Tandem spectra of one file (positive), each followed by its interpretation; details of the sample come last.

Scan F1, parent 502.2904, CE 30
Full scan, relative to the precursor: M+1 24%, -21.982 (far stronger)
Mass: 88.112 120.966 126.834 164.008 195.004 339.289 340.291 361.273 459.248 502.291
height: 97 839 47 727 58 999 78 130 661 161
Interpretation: Fragments: 459.248 C21H41NaO7P+, 339.289 C21H39O3+, 164.008 C2H8NNaO4P+, 88.112 C5H14N+. C23H46NNaO7P+; most likely C23H46NO7P as [M+Na]+. No structure assigned. Likely class: Glycerophospholipids. Confidence 0.99. Retention 3.2 min.

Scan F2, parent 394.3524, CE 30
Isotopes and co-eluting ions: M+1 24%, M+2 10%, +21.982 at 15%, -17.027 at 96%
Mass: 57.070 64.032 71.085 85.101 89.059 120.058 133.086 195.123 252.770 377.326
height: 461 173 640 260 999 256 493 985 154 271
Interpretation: Fragment formulas: 195.123 C8H19O5+, 71.085 C5H11+. C21H48NO5+; most likely C21H44O5 as [M+NH4]+. No structure assigned. Likely class: Organooxygen compounds. Confidence 0.96. Retention 3.2 min.
Structure candidates for C21H44O5 [M+NH4]+, most likely first: 2-[2-[2-(2-tridecoxyethoxy)ethoxy]ethoxy]ethanol, CCCCCCCCCCCCCOCCOCCOCCOCCO (0.30); 2-[2-[2-[2-(11-methyldodecoxy)ethoxy]ethoxy]ethoxy]ethanol, CC(C)CCCCCCCCCCOCCOCCOCCOCCO (0.05); not listed (0.65)

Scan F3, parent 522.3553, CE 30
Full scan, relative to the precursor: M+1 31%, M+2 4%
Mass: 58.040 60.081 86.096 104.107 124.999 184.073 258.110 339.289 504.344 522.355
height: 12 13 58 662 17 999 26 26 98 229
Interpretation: Assigned ions: 184.073 C5H15NO4P+, 104.107 C5H14NO+. Fragments are those of a lysophosphatidylcholine. Mass fits LPC 18:1, C26H52NO7P, as [M+H]+. Retention 3.3 min.

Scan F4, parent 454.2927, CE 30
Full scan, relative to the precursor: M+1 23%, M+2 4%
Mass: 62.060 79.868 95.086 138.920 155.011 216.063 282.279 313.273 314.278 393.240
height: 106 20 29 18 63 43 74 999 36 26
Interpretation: Main product ions: 313.273 C19H37O3+, 282.279 C18H36NO+, 155.011 C3H8O5P+, 62.060 C2H8NO+. Fragments are those of a lysophosphatidylethanolamine. Mass fits LPE 16:0, C21H44NO7P, as [M+H]+. The spectrum gives chain length, not branching or attachment site. Retention 3.3 min.

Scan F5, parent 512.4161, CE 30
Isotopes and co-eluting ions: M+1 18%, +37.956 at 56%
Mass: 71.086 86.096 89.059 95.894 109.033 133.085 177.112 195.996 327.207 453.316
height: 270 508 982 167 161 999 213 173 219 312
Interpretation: Fragments: 177.112 C8H17O4+, 133.085 C6H13O3+, 89.059 C4H9O2+, 71.086 C5H11+. Composition C26H58NO8+; not identified further. Likely class: Organooxygen compounds. Confidence 0.99. Retention 3.3 min.

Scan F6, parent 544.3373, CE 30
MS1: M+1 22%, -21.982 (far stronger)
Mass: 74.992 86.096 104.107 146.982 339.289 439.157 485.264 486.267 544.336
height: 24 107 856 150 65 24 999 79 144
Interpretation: Fragments: 485.264 C23H43NaO7P+, 339.289 C21H39O3+, 146.982 C2H5NaO4P+, 104.107 C5H14NO+, 86.096 C5H12N+. LPC 18:1, C26H52NO7P, [M+Na]+ (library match). Double-bond position and branching are not determined. Belongs to lysophosphatidylcholine. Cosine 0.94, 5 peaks. Retention 3.3 min.

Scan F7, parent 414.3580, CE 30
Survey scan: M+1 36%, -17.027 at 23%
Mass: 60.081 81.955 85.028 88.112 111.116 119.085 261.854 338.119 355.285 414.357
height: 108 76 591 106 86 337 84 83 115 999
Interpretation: Fragment formulas: 119.085 C9H11+, 88.112 C5H14N+, 85.028 C4H5O2+, 60.081 C3H10N+. Lipid: CAR 17:0 (C24H47NO4, [M+H]+). The spectrum gives chain length, not branching or attachment site. Retention 3.3 min.

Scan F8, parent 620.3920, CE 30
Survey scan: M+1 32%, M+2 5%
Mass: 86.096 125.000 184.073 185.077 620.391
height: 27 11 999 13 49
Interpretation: Composition C31H59NO9P+; not identified further. Likely class: Glycerophospholipids. Confidence 0.97. Retention 3.4 min.

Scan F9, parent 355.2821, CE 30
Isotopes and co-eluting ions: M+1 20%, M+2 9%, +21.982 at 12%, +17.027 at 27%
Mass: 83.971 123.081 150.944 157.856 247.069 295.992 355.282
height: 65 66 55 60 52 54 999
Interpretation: No annotation. Retention 3.4 min.

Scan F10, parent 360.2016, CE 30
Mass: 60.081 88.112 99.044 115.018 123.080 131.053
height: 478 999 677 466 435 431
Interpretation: Composition C17H30NO7+; not identified further. Another ion of the same compound would help confirm this. Confidence 0.91. Retention 3.4 min.

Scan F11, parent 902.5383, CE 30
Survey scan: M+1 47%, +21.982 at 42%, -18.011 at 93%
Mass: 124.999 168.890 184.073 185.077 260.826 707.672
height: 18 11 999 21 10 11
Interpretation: No annotation. Retention 3.4 min.

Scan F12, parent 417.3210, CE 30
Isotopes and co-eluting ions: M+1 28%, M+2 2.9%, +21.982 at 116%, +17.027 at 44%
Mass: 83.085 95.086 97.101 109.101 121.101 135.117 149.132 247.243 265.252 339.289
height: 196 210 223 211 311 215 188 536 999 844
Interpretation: Assigned ions: 339.289 C21H39O3+, 265.252 C18H33O+, 135.117 C10H15+, 121.101 C9H13+, 109.101 C8H13+, 97.101 C7H13+. C23H45O6+; most likely C23H44O6 as [M+H]+. No structure assigned. Confidence 0.99. Retention 3.5 min.

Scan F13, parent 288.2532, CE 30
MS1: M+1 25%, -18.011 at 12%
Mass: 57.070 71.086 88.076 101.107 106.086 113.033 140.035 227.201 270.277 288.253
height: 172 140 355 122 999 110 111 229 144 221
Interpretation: Fragments: 106.086 C4H12NO2+, 88.076 C4H10NO+. Lauryl diethanolamide, CCCCCCCCCCCC(=O)N(CCO)CCO or a close isomer (C16H33NO3, [M+H]+). Likely class: Fatty Acyls. Confidence 0.94. Retention 3.5 min.
Structure candidates for C16H33NO3 [M+H]+, most likely first: Lauryl diethanolamide, CCCCCCCCCCCC(=O)N(CCO)CCO (0.15); not listed (0.85)

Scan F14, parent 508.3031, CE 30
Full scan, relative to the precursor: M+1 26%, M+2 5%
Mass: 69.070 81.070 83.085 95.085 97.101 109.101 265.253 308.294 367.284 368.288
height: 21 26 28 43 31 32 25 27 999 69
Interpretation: Peaks explained: 367.284 C22H39O4+, 95.085 C7H11+. Composition C24H47NO8P+; not identified further. Likely class: Glycerophospholipids. Confidence 1.00. Retention 3.5 min.

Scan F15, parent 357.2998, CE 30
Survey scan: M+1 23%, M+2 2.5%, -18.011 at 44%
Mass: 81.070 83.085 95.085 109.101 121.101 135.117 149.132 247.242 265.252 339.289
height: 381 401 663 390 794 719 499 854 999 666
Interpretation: Assigned ions: 265.252 C18H33O+, 247.242 C18H31+, 135.117 C10H15+, 121.101 C9H13+. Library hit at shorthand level: MG 18:1 | C21H40O4 | [M+H]+. Double-bond position and branching are not determined. Class: monoacylglycerol. Retention 3.5 min.

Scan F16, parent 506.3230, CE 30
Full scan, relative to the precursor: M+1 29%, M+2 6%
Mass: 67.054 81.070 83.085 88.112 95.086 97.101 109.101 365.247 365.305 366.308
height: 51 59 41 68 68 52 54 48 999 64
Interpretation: Main product ions: 365.305 C23H41O3+, 95.086 C7H11+, 88.112 C5H14N+, 81.070 C6H9+. Lipid: LPE 20:2 (C25H48NO7P, [M+H]+). Double-bond position and branching are not determined. Retention 3.5 min.

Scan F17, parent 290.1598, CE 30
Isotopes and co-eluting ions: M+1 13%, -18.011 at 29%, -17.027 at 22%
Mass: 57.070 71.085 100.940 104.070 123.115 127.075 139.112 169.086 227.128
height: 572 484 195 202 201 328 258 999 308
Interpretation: Assigned ions: 169.086 C9H13O3+, 71.085 C5H11+, 57.070 C4H9+. Best ion formula, uncertain: C13H24NO6+. Confidence 0.70. Retention 3.5 min.

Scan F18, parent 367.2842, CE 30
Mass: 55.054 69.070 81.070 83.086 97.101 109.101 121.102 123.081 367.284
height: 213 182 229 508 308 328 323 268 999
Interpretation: Fragment formulas: 109.101 C8H13+, 83.086 C6H11+. Composition C22H39O4+; not identified further. Confidence 0.98. Retention 3.5 min.
Structure candidates for C22H38O4 [M+H]+, most likely first: Plakortide N, CCC=CC(CC)CC(=CC1(CC)CC(CC)C(CC(=O)O)OO1)CC (0.27); CCC=CC(CC)CC(C)CC1(CC)C=C(CC)C(CC(=O)OC)OO1 (0.07); not listed (0.66)

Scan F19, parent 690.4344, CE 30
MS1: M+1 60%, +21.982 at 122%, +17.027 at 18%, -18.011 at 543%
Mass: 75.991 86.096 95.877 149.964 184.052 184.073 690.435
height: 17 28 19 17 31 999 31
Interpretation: Unknown. Retention 3.5 min.

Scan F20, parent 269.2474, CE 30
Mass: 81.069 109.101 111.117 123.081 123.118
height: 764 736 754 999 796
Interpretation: Fragment formulas: 123.081 C8H11O+, 111.117 C8H15+, 81.069 C6H9+. Composition C17H33O2+; not identified further. Confidence 0.98. Retention 3.5 min.
Structure candidates for C17H32O2 [M+H]+, most likely first: 4-[3-(4-hydroxycyclohexyl)pentan-3-yl]cyclohexan-1-ol, CCC(CC)(C1CCC(O)CC1)C1CCC(O)CC1 (0.09); CC1CC(CC2CC(C)C(O)C(C)C2)CC(C)C1O (0.05); 7-Methyl-Z-tetradecen-1-ol acetate, CCCCCC=CC(C)CCCCCCOC(C)=O (0.03); not listed (0.83)

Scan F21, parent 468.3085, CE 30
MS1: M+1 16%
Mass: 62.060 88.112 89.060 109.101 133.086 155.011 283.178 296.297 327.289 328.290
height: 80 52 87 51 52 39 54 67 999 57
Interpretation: Assigned ions: 327.289 C20H39O3+, 89.060 C4H9O2+. Level 3: LPE 17:0 | C22H46NO7P | [M+H]+. The spectrum gives chain length, not branching or attachment site. Retention 3.6 min.

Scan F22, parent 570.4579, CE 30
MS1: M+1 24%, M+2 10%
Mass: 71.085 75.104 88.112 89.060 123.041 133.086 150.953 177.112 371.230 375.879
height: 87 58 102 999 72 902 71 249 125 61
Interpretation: Fragment formulas: 177.112 C8H17O4+, 133.086 C6H13O3+, 89.060 C4H9O2+. C29H64NO9+; most likely C29H60O9 as [M+NH4]+. No structure assigned. Likely class: Organooxygen compounds. Confidence 0.94. Retention 3.6 min.
Structure candidates for C29H60O9 [M+NH4]+, most likely first: CCCCCCCCCCCC(C)OCCOCCOCCOCCOCCOCCOCCOCCO (0.26); CCCCCCCCCCCCCOCCOCCOCCOCCOCCOCCOCCOCCO (0.14); CCCCCCCCCCC(CC)OCCOCCOCCOCCOCCOCCOCCOCCO (in silico) (0.04); CCCCCCC(CCCCCC)OCCOCCOCCOCCOCCOCCOCCOCCO (in silico) (0.03); not listed (0.53)

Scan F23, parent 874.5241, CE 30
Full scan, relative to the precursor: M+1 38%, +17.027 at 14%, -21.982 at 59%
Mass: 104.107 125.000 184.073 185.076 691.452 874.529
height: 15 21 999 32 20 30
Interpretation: No confident match or formula. Retention 3.6 min.

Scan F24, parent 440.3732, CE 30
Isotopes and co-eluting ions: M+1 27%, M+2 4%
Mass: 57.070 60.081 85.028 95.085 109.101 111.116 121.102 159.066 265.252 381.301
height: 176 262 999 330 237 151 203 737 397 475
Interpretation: Fragments: 265.252 C18H33O+, 159.066 C7H11O4+, 85.028 C4H5O2+. Level 3: CAR 19:1 | C26H49NO4 | [M+H]+. Retention 3.7 min.

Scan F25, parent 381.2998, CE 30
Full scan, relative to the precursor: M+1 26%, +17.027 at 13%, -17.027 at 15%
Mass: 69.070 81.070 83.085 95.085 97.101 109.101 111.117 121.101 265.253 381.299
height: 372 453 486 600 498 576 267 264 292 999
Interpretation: Assigned ions: 109.101 C8H13+, 97.101 C7H13+, 95.085 C7H11+, 83.085 C6H11+. Composition C23H41O4+; not identified further. Likely class: Glycerolipids. Confidence 1.00. Retention 3.7 min.

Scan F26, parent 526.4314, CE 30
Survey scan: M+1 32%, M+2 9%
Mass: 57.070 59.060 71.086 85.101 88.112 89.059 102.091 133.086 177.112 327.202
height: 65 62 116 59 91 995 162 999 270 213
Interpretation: Fragments: 85.101 C6H13+, 71.086 C5H11+, 57.070 C4H9+. C27H60NO8+; most likely C27H56O8 as [M+NH4]+. No structure assigned. Likely class: Organooxygen compounds. Confidence 0.96. Retention 3.7 min.
Structure candidates for C27H56O8 [M+NH4]+, most likely first: CCCCCCCCCCCCCOCCOCCOCCOCCOCCOCCOCCO (0.19); CCCCCCCCCCCC(C)OCCOCCOCCOCCOCCOCCOCCO (in silico) (0.10); not listed (0.71)

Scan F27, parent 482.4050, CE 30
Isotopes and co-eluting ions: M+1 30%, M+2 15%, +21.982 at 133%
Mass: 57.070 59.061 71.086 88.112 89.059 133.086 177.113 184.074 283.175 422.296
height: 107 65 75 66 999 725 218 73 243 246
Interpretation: Fragment formulas: 283.175 C12H27O7+, 71.086 C5H11+, 57.070 C4H9+. C25H56NO7+; most likely C25H52O7 as [M+NH4]+. No structure assigned. Likely class: Organooxygen compounds. Confidence 0.91. Retention 3.7 min.
Structure candidates for C25H52O7 [M+NH4]+, most likely first: CCCCCCCCCCCCCOCCOCCOCCOCCOCCOCCO (0.28); CCCCCCCCCCCC(C)OCCOCCOCCOCCOCCOCCO (in silico) (0.06); not listed (0.66)

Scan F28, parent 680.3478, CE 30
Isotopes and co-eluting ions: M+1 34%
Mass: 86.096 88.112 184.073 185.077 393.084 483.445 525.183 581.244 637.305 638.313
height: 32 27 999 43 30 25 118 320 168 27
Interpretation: Unassigned. Retention 3.7 min.

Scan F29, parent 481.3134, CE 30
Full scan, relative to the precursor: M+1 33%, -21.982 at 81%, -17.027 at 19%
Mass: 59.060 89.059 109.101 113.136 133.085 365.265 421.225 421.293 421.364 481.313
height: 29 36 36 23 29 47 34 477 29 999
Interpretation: Main product ions: 365.265 C20H38NaO4+, 109.101 C8H13+. C25H46NaO7+; most likely C25H46O7 as [M+Na]+. No structure assigned. Confidence 0.97. Retention 3.7 min.

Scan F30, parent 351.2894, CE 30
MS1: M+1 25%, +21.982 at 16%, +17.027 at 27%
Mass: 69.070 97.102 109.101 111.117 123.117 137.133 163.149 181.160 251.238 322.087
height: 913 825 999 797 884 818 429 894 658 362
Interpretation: Fragments: 123.117 C9H15+, 109.101 C8H13+, 97.102 C7H13+, 69.070 C5H9+. Composition C22H39O3+; not identified further. Confidence 1.00. Retention 3.7 min.

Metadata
Species: Caenorhabditis elegans
Mass spectrometer: Thermo Orbitrap ID-X Tribrid
Material: whole worms (day 1 adults)
Genotype: osm-8(dr170) mutant
Medium: NGM plates with OP50, 51 mM NaCl
Time: day 1 adult
Method: positive mode lipidomics, C18
Sample metadata: sample source: C.Elegans tissue
Title: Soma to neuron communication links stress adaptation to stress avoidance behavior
